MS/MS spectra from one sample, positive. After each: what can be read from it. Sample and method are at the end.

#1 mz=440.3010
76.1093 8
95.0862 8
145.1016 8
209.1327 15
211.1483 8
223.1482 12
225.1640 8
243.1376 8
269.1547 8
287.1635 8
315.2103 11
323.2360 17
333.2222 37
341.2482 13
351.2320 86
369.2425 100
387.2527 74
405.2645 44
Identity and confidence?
Likely formula C24H38O6 ([M+NH4]+, ion C24H42NO6+). Confidence 0.98. Eluted at 6.2 min.
Peak assignments: 405.2645 = C24H37O5+ (H2O + NH3 lost); 387.2527 = C24H35O4+ (2 H2O + NH3 lost); 369.2425 = C24H33O3+ (H9NO3 lost); 351.2320 = C24H31O2+ (H11NO4 lost); 341.2482 = C23H33O2+ (CH9NO4 lost); 225.1640 = C17H21+; 223.1482 = C17H19+; 211.1483 = C16H19+; 209.1327 = C16H17+; 145.1016 = C11H13+; 95.0862 = C7H11+
Structure candidates for C24H38O6 [M+NH4]+, most likely first: CC(CCC(=O)O)C1CCC2C3C(O)CC4CC(O)CCC4(C)C3C(=O)C(O)C12C: 0.15; CC(CCC(=O)O)C1CCC2C3C(=O)C(O)C4CC(O)CCC4(C)C3CC(O)C12C: 0.11; CC(CCC(=O)O)C1CCC2C3C(O)CC4CC(O)CCC4(C)C3(O)CC(=O)C12C: 0.04; not listed: 0.70

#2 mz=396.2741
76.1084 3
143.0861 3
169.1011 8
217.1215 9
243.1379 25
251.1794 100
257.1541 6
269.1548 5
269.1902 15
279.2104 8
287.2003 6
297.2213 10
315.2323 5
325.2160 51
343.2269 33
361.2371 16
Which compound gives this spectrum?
Likely formula C22H34O5 ([M+NH4]+, ion C22H38NO5+). Confidence 0.99. Eluted at 6.4 min.
Peak assignments: 361.2371 = C22H33O4+ (H2O + NH3 lost); 343.2269 = C22H31O3+ (2 H2O + NH3 lost); 325.2160 = C22H29O2+ (H9NO3 lost); 315.2323 = C21H31O2+ (CH7NO3 lost); 297.2213 = C21H29O+ (CH9NO4 lost); 287.2003 = C19H27O2+; 279.2104 = C21H27+; 269.1902 = C19H25O+; 251.1794 = C19H23+; 169.1011 = C13H13+
Structure candidates for C22H34O5 [M+NH4]+, most likely first: CC(C(=O)O)C1CCC2C3C(O)CC4CC(O)CCC4(C)C3CC(=O)C12C: 0.15; not listed: 0.85

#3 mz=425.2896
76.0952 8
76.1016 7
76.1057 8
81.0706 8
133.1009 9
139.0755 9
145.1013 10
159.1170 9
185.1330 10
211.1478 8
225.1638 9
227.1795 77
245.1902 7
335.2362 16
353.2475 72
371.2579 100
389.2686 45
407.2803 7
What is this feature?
The ion is C24H41O6+. Confidence 1.00. Eluted at 6.4 min.
Peak assignments: 407.2803 = C24H39O5+ (H2O lost); 389.2686 = C24H37O4+ (2 H2O lost); 371.2579 = C24H35O3+ (3 H2O lost); 353.2475 = C24H33O2+ (H8O4 lost); 335.2362 = C24H31O+ (H10O5 lost); 245.1902 = C17H25O+; 227.1795 = C17H23+; 225.1638 = C17H21+; 211.1478 = C16H19+; 185.1330 = C14H17+; 159.1170 = C12H15+; 145.1013 = C11H13+; 139.0755 = C8H11O2+; 133.1009 = C10H13+; 81.0706 = C6H9+

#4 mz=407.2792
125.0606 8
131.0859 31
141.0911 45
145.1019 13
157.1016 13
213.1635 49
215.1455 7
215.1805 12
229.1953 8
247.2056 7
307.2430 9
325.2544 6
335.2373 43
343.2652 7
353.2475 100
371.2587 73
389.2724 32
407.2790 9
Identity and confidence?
The ion is C24H39O5+. Confidence 1.00. Eluted at 7.1 min.
Peak assignments: 407.2790 = precursor; 371.2587 = C24H35O3+ (2 H2O lost); 353.2475 = C24H33O2+ (3 H2O lost); 343.2652 = C23H35O2+ (CH2O2 + H2O lost); 335.2373 = C24H31O+ (H8O4 lost); 325.2544 = C23H33O+ (CH6O4 lost); 307.2430 = C23H31+; 247.2056 = C17H27O+; 229.1953 = C17H25+; 215.1805 = C16H23+; 213.1635 = C16H21+; 157.1016 = C12H13+; 145.1019 = C11H13+; 141.0911 = C8H13O2+; 131.0859 = C10H11+; 125.0606 = C7H9O2+

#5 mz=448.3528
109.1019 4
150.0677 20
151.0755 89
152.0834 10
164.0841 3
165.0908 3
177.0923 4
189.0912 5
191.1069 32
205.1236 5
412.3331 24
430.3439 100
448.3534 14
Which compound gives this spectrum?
Formula only (level 4): C26H45N3O3, [M+H]+. Eluted at 8.3 min.
Peak assignments: 448.3534 = precursor; 430.3439 = C26H44N3O2+ (H2O lost); 412.3331 = C26H42N3O+ (2 H2O lost); 205.1236 = C13H17O2+; 191.1069 = C12H15O2+; 189.0912 = C12H13O2+; 152.0834 = C9H12O2+•; 151.0755 = C9H11O2+; 150.0677 = C9H10O2+•; 109.1019 = C8H13+

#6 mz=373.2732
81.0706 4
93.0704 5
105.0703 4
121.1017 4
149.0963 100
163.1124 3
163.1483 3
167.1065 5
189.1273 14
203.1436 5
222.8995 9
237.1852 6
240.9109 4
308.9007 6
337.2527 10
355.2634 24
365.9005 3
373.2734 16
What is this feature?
The ion is C24H37O3+. May be an in-source fragment. Confidence 0.99. Eluted at 7.6 min.
Peak assignments: 373.2734 = precursor; 355.2634 = C24H35O2+ (H2O lost); 337.2527 = C24H33O+ (2 H2O lost); 237.1852 = C15H25O2+; 203.1436 = C14H19O+; 189.1273 = C13H17O+; 167.1065 = C10H15O2+; 149.0963 = C10H13O+; 105.0703 = C8H9+; 93.0704 = C7H9+; 81.0706 = C6H9+

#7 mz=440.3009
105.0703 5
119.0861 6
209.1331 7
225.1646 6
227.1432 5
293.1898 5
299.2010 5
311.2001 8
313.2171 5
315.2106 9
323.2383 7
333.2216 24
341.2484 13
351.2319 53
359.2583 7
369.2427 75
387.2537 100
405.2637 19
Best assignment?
Likely formula C24H38O6 ([M+NH4]+, ion C24H42NO6+). Confidence 0.95. Eluted at 6.7 min.
Peak assignments: 405.2637 = C24H37O5+ (H2O + NH3 lost); 387.2537 = C24H35O4+ (2 H2O + NH3 lost); 369.2427 = C24H33O3+ (H9NO3 lost); 359.2583 = C23H35O3+ (CH7NO3 lost); 351.2319 = C24H31O2+ (H11NO4 lost); 341.2484 = C23H33O2+ (CH9NO4 lost); 323.2383 = C23H31O+; 313.2171 = C21H29O2+; 311.2001 = C21H27O2+; 293.1898 = C21H25O+; 227.1432 = C16H19O+; 225.1646 = C17H21+; 209.1331 = C16H17+; 119.0861 = C9H11+; 105.0703 = C8H9+

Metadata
Organism: Mus musculus
Mass spectrometer: Q Exactive
Study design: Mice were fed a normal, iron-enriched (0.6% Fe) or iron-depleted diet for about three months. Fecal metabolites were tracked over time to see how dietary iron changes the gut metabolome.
Material: feces
Method: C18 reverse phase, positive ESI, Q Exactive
Health: healthy
Extract: methanol-water (4:1)
Project: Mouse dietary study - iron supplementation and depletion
